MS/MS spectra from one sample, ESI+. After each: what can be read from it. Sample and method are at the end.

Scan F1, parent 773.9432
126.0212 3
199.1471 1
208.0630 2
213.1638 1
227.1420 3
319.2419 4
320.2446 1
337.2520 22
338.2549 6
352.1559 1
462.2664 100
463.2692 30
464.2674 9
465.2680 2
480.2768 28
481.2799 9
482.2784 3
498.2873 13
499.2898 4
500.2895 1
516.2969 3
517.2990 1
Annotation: No annotation. Retention 4.2 min.

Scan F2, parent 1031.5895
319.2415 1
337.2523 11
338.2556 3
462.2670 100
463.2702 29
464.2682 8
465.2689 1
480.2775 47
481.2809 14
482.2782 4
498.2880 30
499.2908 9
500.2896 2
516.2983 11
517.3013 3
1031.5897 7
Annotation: Ion formula C52H91N2O14S2+; adduct and structure open. Class: Steroids and steroid derivatives. Estimated probability 1.00. Retention 4.2 min.
Possible structures for C26H45NO7S [2M+H]+ (probability): Taurocholic acid, CC(CCC(=O)NCCS(=O)(=O)O)C1CCC2C3C(O)CC4CC(O)CCC4(C)C3CC(O)C12C (0.30); CC1CC(O)CC2CC(O)C3C(CC(O)C4(C)C(C(C)CCC(=O)NCCS(=O)(=O)O)CCC34)C12 (0.03); something else (0.67)

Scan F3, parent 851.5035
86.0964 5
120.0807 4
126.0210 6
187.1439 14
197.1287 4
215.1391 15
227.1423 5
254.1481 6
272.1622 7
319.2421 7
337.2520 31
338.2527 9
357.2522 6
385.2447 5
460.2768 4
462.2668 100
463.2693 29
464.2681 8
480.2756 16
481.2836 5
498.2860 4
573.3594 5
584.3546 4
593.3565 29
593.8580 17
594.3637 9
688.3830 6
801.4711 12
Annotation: No confident match or formula. Retention 4.2 min.

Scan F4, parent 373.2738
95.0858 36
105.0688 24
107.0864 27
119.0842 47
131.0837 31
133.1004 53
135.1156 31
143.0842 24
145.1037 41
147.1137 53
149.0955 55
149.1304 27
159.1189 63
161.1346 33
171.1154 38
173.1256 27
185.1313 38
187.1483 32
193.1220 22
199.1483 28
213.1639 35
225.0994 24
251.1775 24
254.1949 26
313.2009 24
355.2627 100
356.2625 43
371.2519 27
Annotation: Ion formula C24H37O3+; adduct and structure open. Class: Steroids and steroid derivatives. Estimated probability 0.99. Retention 4.6 min.
Annotated peaks: 95.0858 = C7H11+; 105.0688 = C8H9+; 107.0864 = C8H11+; 119.0842 = C9H11+; 131.0837 = C10H11+; 133.1004 = C10H13+; 135.1156 = C10H15+; 143.0842 = C11H11+; 149.0955 = C10H13O+; 171.1154 = C13H15+; 185.1313 = C14H17+ loss of C10H20O3; 187.1483 = C14H19+ loss of C10H18O3; 193.1220 = C12H17O2+ loss of C12H20O; 199.1483 = C15H19+ loss of C9H18O3; 213.1639 = C16H21+ loss of C8H16O3; 355.2627 = C24H35O2+ loss of H2O

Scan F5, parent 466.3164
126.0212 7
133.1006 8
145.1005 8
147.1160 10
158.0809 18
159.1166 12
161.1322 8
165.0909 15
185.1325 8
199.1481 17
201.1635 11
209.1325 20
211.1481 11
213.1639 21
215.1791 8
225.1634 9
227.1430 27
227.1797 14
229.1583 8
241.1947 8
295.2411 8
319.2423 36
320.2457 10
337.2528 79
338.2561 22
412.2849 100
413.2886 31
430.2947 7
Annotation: Level 3: C26H43NO6 | [M+H]+ | glycocholic acid or isomer | CC(CCC(O)=NCC(=O)O)C1CCC2C3C(O)CC4CC(O)CCC4(C)C3CC(O)C12C Could also be glycohyocholic acid (CC(CCC(=O)NCC(=O)O)C1CCC2C3C(O)C(O)C4CC(O)CCC4(C)C3CCC12C). Compound class: Lipids and lipid-like molecules > Steroids and steroid derivatives. Retention 4.8 min.
Annotated peaks: 133.1006 = C10H13+; 145.1005 = C11H13+; 158.0809 = C7H12NO3+; 159.1166 = C12H15+; 161.1322 = C12H17+; 185.1325 = C14H17+; 199.1481 = C15H19+; 201.1635 = C15H21+; 209.1325 = C16H17+; 211.1481 = C16H19+; 213.1639 = C16H21+; 225.1634 = C17H21+; 227.1430 = C16H19O+; 227.1797 = C17H23+; 229.1583 = C16H21O+; 241.1947 = C18H25+; 319.2423 = C24H31+ loss of C2H13NO6; 337.2528 = C24H33O+ loss of C2H11NO5; 412.2849 = C26H38NO3+ loss of 3 H2O

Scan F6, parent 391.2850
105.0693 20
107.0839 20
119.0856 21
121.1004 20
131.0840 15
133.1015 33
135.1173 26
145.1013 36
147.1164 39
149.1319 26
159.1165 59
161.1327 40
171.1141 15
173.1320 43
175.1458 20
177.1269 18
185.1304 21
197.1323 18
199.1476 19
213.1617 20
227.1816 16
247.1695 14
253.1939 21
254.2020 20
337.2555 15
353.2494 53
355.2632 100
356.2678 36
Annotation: C24H39O4+; most likely C24H38O4 as [M+H]+. No structure assigned. Class: Steroids and steroid derivatives. Estimated probability 0.78. Retention 4.8 min.
Annotated peaks: 105.0693 = C8H9+; 107.0839 = C8H11+; 119.0856 = C9H11+; 121.1004 = C9H13+; 131.0840 = C10H11+; 133.1015 = C10H13+; 135.1173 = C10H15+; 145.1013 = C11H13+; 149.1319 = C11H17+; 159.1165 = C12H15+; 161.1327 = C12H17+; 173.1320 = C13H17+; 177.1269 = C12H17O+; 185.1304 = C14H17+; 197.1323 = C15H17+ loss of C9H22O4; 199.1476 = C15H19+ loss of C9H20O4; 213.1617 = C16H21+ loss of C8H18O4; 227.1816 = C17H23+ loss of C7H16O4; 247.1695 = C16H23O2+ loss of C8H16O2; 337.2555 = C24H33O+ loss of 3 H2O; 355.2632 = C24H35O2+ loss of 2 H2O
Possible structures (probability): CC(CCC(=O)O)C1CCC2C3CC(=O)C4CC(O)CCC4(C)C3CCC12C as [M+H]+ (0.16); 3beta,7beta-Dihydroxychol-5-en-24-oic Acid, CC(CCC(=O)O)C1CCC2C3C(O)C=C4CC(O)CCC4(C)C3CCC12C as [M+H]+ (0.06); Muricholic acid, CC(CCC(=O)O)C1CCC2C3C(O)C(O)C4CC(O)CCC4(C)C3CCC12C as [M+H-H2O]+ (0.04); 12alpha-hydroxy-3-oxo-5beta-cholan-24-oate, CC(CCC(=O)O)C1CCC2C3CCC4CC(=O)CCC4(C)C3CC(O)C12C as [M+H]+ (0.04); something else (0.70)

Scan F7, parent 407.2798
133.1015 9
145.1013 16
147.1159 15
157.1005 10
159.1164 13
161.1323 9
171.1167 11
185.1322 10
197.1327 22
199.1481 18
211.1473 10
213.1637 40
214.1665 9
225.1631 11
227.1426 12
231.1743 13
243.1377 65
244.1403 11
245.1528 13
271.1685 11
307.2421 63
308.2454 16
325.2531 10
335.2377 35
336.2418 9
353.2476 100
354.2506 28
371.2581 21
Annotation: [M+H]+ of 3-alpha-7-beta-12-keto (C24H38O5); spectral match. CC(CCC(=O)O)C1CCC2C3C(O)CC4CC(O)CCC4(C)C3CC(=O)C12C. Belongs to Steroids and steroid derivatives. Retention 4.9 min.
Annotated peaks: 133.1015 = C10H13+; 145.1013 = C11H13+; 157.1005 = C12H13+; 159.1164 = C12H15+; 161.1323 = C12H17+; 171.1167 = C13H15+; 185.1322 = C14H17+; 197.1327 = C15H17+; 199.1481 = C15H19+; 211.1473 = C16H19+ loss of C8H20O5; 213.1637 = C16H21+ loss of C8H18O5; 231.1743 = C16H23O+ loss of C8H16O4; 245.1528 = C16H21O2+ loss of C8H18O3; 307.2421 = C23H31+ loss of CH8O5; 325.2531 = C23H33O+ loss of CH6O4; 335.2377 = C24H31O+ loss of H8O4; 353.2476 = C24H33O2+ loss of 3 H2O; 371.2581 = C24H35O3+ loss of 2 H2O

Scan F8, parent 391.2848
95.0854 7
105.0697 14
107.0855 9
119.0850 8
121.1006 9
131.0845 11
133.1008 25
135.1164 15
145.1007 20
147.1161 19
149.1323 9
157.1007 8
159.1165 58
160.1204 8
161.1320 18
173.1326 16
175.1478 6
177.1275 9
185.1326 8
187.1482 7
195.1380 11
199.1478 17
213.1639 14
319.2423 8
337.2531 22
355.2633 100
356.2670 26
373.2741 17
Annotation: Best ion formula, uncertain: C24H39O4+. Estimated probability 0.80. Retention 4.9 min.
Annotated peaks: 95.0854 = C7H11+; 105.0697 = C8H9+; 107.0855 = C8H11+; 119.0850 = C9H11+; 121.1006 = C9H13+; 131.0845 = C10H11+; 133.1008 = C10H13+; 135.1164 = C10H15+; 145.1007 = C11H13+; 149.1323 = C11H17+; 157.1007 = C12H13+; 159.1165 = C12H15+; 161.1320 = C12H17+; 173.1326 = C13H17+; 175.1478 = C13H19+; 177.1275 = C12H17O+; 185.1326 = C14H17+; 187.1482 = C14H19+; 195.1380 = C12H19O2+ loss of C12H20O2; 199.1478 = C15H19+ loss of C9H20O4; 213.1639 = C16H21+ loss of C8H18O4; 319.2423 = C24H31+ loss of H8O4; 337.2531 = C24H33O+ loss of 3 H2O; 355.2633 = C24H35O2+ loss of 2 H2O; 373.2741 = C24H37O3+ loss of H2O

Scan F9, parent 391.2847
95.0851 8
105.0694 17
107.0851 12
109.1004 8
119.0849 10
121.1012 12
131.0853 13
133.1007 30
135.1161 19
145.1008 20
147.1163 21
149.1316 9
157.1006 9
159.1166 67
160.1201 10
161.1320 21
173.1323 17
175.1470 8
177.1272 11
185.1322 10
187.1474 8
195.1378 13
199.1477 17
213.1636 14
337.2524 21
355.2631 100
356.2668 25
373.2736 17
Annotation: Best ion formula, uncertain: C24H39O4+. Estimated probability 0.80. Retention 5.0 min.
Annotated peaks: 95.0851 = C7H11+; 105.0694 = C8H9+; 107.0851 = C8H11+; 109.1004 = C8H13+; 119.0849 = C9H11+; 121.1012 = C9H13+; 131.0853 = C10H11+; 133.1007 = C10H13+; 135.1161 = C10H15+; 145.1008 = C11H13+; 149.1316 = C11H17+; 157.1006 = C12H13+; 159.1166 = C12H15+; 161.1320 = C12H17+; 173.1323 = C13H17+; 175.1470 = C13H19+; 177.1272 = C12H17O+; 185.1322 = C14H17+; 187.1474 = C14H19+; 195.1378 = C12H19O2+ loss of C12H20O2; 199.1477 = C15H19+ loss of C9H20O4; 213.1636 = C16H21+ loss of C8H18O4; 337.2524 = C24H33O+ loss of 3 H2O; 355.2631 = C24H35O2+ loss of 2 H2O; 373.2736 = C24H37O3+ loss of H2O

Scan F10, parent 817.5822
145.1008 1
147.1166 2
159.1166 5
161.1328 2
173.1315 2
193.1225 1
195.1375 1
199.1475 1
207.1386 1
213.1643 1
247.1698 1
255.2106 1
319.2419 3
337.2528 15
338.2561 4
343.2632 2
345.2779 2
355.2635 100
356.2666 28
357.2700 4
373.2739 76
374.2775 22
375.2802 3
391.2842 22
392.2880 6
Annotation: Best ion formula, uncertain: C48H81O10+. Estimated probability 0.72. Retention 5.0 min.
Annotated peaks: 159.1166 = C12H15+; 337.2528 = C24H33O+; 355.2635 = C24H35O2+; 373.2739 = C24H37O3+; 391.2842 = C24H39O4+
Possible structures for C24H40O5 [2M+H]+ (probability): cholic acid, CC(CCC(=O)O)C1CCC2C3C(O)CC4CC(O)CCC4(C)C3CC(O)C12C (0.30); something else (0.70)

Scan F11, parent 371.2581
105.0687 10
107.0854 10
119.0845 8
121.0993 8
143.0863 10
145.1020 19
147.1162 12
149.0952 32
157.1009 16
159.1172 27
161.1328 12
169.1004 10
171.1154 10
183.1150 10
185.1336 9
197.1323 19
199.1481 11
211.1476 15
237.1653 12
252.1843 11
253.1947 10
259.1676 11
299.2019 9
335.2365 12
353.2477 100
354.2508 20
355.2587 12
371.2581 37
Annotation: Ion formula C24H35O3+; adduct and structure open. Class: Steroids and steroid derivatives. Estimated probability 1.00. Retention 5.1 min.
Annotated peaks: 105.0687 = C8H9+; 107.0854 = C8H11+; 119.0845 = C9H11+; 121.0993 = C9H13+; 143.0863 = C11H11+; 145.1020 = C11H13+; 149.0952 = C10H13O+; 157.1009 = C12H13+; 159.1172 = C12H15+; 161.1328 = C12H17+; 169.1004 = C13H13+; 171.1154 = C13H15+; 183.1150 = C14H15+ loss of C10H20O3; 185.1336 = C14H17+ loss of C10H18O3; 197.1323 = C15H17+ loss of C9H18O3; 199.1481 = C15H19+ loss of C9H16O3; 211.1476 = C16H19+ loss of C8H16O3; 237.1653 = C18H21+ loss of C6H14O3; 253.1947 = C19H25+ loss of C5H10O3; 259.1676 = C17H23O2+ loss of C7H12O; 299.2019 = C20H27O2+ loss of C4H8O; 335.2365 = C24H31O+ loss of 2 H2O; 353.2477 = C24H33O2+ loss of H2O; 371.2581 = precursor

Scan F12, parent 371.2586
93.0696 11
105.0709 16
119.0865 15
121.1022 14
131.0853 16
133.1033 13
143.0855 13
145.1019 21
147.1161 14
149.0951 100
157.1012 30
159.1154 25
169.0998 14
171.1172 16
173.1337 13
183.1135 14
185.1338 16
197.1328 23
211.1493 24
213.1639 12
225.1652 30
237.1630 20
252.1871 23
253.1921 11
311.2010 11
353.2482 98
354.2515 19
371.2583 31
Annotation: Ion formula C24H35O3+; adduct and structure open. Class: Steroids and steroid derivatives. Estimated probability 1.00. Retention 5.1 min.
Annotated peaks: 93.0696 = C7H9+; 105.0709 = C8H9+; 119.0865 = C9H11+; 121.1022 = C9H13+; 131.0853 = C10H11+; 143.0855 = C11H11+; 145.1019 = C11H13+; 149.0951 = C10H13O+; 157.1012 = C12H13+; 159.1154 = C12H15+; 169.0998 = C13H13+; 171.1172 = C13H15+; 173.1337 = C13H17+ loss of C11H18O3; 185.1338 = C14H17+ loss of C10H18O3; 197.1328 = C15H17+ loss of C9H18O3; 211.1493 = C16H19+ loss of C8H16O3; 213.1639 = C16H21+ loss of C8H14O3; 225.1652 = C17H21+ loss of C7H14O3; 237.1630 = C18H21+ loss of C6H14O3; 311.2010 = C21H27O2+ loss of C3H8O; 353.2482 = C24H33O2+ loss of H2O; 371.2583 = precursor

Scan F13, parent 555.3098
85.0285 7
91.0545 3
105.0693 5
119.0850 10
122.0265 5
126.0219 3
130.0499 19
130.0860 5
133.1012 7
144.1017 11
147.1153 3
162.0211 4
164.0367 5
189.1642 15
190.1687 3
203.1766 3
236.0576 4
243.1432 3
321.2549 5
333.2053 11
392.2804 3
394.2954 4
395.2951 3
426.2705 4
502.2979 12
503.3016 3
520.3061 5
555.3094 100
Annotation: Unassigned. Retention 5.1 min.

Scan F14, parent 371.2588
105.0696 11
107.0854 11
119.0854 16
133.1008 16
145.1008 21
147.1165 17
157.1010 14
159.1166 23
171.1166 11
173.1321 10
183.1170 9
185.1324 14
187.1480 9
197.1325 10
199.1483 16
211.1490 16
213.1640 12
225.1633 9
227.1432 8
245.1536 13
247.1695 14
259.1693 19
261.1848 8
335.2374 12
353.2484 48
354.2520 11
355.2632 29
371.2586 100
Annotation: Ion formula C24H35O3+; adduct and structure open. Class: Steroids and steroid derivatives. May be an in-source fragment. Estimated probability 1.00. Retention 5.2 min.
Annotated peaks: 105.0696 = C8H9+; 107.0854 = C8H11+; 119.0854 = C9H11+; 133.1008 = C10H13+; 145.1008 = C11H13+; 157.1010 = C12H13+; 159.1166 = C12H15+; 171.1166 = C13H15+; 173.1321 = C13H17+ loss of C11H18O3; 183.1170 = C14H15+ loss of C10H20O3; 185.1324 = C14H17+ loss of C10H18O3; 187.1480 = C14H19+ loss of C10H16O3; 197.1325 = C15H17+ loss of C9H18O3; 199.1483 = C15H19+ loss of C9H16O3; 211.1490 = C16H19+ loss of C8H16O3; 213.1640 = C16H21+ loss of C8H14O3; 225.1633 = C17H21+ loss of C7H14O3; 227.1432 = C16H19O+ loss of C8H16O2; 245.1536 = C16H21O2+ loss of C8H14O; 247.1695 = C16H23O2+ loss of C8H12O; 259.1693 = C17H23O2+ loss of C7H12O; 261.1848 = C17H25O2+ loss of C7H10O; 335.2374 = C24H31O+ loss of 2 H2O; 353.2484 = C24H33O2+ loss of H2O; 371.2586 = precursor

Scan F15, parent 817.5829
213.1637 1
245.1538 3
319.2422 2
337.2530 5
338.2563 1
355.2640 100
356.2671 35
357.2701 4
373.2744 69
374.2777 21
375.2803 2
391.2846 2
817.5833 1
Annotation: Ion formula C48H81O10+; adduct and structure open. Class: Steroids and steroid derivatives. Estimated probability 1.00. Retention 5.2 min.
Annotated peaks: 337.2530 = C24H33O+; 355.2640 = C24H35O2+; 373.2744 = C24H37O3+; 817.5833 = precursor

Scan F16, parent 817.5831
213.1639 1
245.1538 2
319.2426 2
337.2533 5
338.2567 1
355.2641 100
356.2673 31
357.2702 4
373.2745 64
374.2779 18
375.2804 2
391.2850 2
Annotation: Ion formula C48H81O10+; adduct and structure open. Class: Steroids and steroid derivatives. Estimated probability 1.00. Retention 5.2 min.
Annotated peaks: 337.2533 = C24H33O+; 355.2641 = C24H35O2+; 373.2745 = C24H37O3+

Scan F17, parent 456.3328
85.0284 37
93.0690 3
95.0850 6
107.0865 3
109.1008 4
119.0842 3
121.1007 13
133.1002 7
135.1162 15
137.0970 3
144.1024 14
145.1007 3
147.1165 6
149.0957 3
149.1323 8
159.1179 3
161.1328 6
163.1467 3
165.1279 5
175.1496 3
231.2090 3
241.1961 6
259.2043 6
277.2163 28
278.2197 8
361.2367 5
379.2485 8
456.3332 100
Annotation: [M+H]+ of CAR 18:2;O2, C25H45NO6 (rule-based lipid annotation). Only the carbons, unsaturation and extra oxygens of the chain are known. Retention 5.5 min.
Annotated peaks: 85.0284 = C4H5O2+; 93.0690 = C7H9+; 95.0850 = C7H11+; 107.0865 = C8H11+; 109.1008 = C8H13+; 119.0842 = C9H11+; 121.1007 = C9H13+; 133.1002 = C10H13+; 135.1162 = C10H15+; 137.0970 = C9H13O+; 144.1024 = C7H14NO2+; 145.1007 = C11H13+; 149.0957 = C10H13O+; 149.1323 = C11H17+; 159.1179 = C12H15+; 161.1328 = C12H17+; 163.1467 = C12H19+; 165.1279 = C11H17O+; 175.1496 = C13H19+; 231.2090 = C17H27+; 241.1961 = C18H25+; 277.2163 = C18H29O2+ loss of C7H17NO4; 361.2367 = C22H33O4+ loss of C3H13NO2; 379.2485 = C22H35O5+ loss of C3H11NO; 456.3332 = precursor

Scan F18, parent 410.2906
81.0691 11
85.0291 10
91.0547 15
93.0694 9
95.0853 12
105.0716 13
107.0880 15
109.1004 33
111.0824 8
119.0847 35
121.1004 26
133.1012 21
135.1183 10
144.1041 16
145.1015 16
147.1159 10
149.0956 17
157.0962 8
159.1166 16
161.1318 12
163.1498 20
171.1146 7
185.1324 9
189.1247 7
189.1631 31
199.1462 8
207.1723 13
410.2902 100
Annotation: Ion formula C23H40NO5+; adduct and structure open. Estimated probability 0.98. Retention 5.6 min.
Annotated peaks: 81.0691 = C6H9+; 85.0291 = C4H5O2+; 91.0547 = C7H7+; 93.0694 = C7H9+; 95.0853 = C7H11+; 105.0716 = C8H9+; 109.1004 = C8H13+; 119.0847 = C9H11+; 121.1004 = C9H13+; 133.1012 = C10H13+; 135.1183 = C10H15+; 145.1015 = C11H13+; 149.0956 = C10H13O+; 159.1166 = C12H15+; 161.1318 = C12H17+; 163.1498 = C12H19+; 185.1324 = C14H17+; 189.1631 = C14H21+; 199.1462 = C15H19+; 207.1723 = C14H23O+; 410.2902 = precursor

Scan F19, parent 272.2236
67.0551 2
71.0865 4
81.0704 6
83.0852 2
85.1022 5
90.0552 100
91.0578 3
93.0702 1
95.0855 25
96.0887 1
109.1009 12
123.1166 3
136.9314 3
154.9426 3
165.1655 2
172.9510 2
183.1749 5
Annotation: Ion formula C15H30NO3+; adduct and structure open. Class: Carboxylic acids and derivatives. Estimated probability 1.00. Retention 6.4 min.
Annotated peaks: 71.0865 = C5H11+; 81.0704 = C6H9+ loss of C9H21NO3; 85.1022 = C6H13+ loss of C9H17NO3; 90.0552 = C3H8NO2+ loss of C12H22O; 95.0855 = C7H11+ loss of C8H19NO3; 109.1009 = C8H13+ loss of C7H17NO3; 183.1749 = C12H23O+ loss of C3H7NO2

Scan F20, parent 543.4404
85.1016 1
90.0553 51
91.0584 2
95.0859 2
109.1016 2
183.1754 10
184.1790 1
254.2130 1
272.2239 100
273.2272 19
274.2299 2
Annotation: Ion formula C30H59N2O6+; adduct and structure open. Class: Carboxylic acids and derivatives. Estimated probability 0.99. Retention 6.4 min.
Annotated peaks: 90.0553 = C3H8NO2+; 183.1754 = C12H23O+; 272.2239 = C15H30NO3+

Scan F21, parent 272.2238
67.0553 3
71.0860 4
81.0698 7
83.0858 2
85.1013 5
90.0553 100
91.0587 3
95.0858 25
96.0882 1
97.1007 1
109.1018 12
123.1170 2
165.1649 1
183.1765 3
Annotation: Ion formula C15H30NO3+; adduct and structure open. Class: Carboxylic acids and derivatives. Estimated probability 1.00. Retention 6.4 min.
Annotated peaks: 81.0698 = C6H9+ loss of C9H21NO3; 85.1013 = C6H13+ loss of C9H17NO3; 90.0553 = C3H8NO2+ loss of C12H22O; 95.0858 = C7H11+ loss of C8H19NO3; 109.1018 = C8H13+ loss of C7H17NO3

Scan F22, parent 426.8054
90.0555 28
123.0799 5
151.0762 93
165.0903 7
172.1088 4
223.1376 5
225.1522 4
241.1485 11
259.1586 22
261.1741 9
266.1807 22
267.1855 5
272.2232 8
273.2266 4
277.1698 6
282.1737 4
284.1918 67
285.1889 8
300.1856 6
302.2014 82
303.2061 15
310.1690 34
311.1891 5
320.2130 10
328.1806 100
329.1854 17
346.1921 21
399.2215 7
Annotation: No confident match or formula. Retention 6.4 min.

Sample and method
Organism: Mus musculus
Mass spectrometer: impact
Preparation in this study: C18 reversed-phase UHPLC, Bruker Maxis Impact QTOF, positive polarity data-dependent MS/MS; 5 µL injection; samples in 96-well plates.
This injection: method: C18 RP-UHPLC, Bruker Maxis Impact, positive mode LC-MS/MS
Tags: GNPS, Metabolomics, mus musculus
Accession: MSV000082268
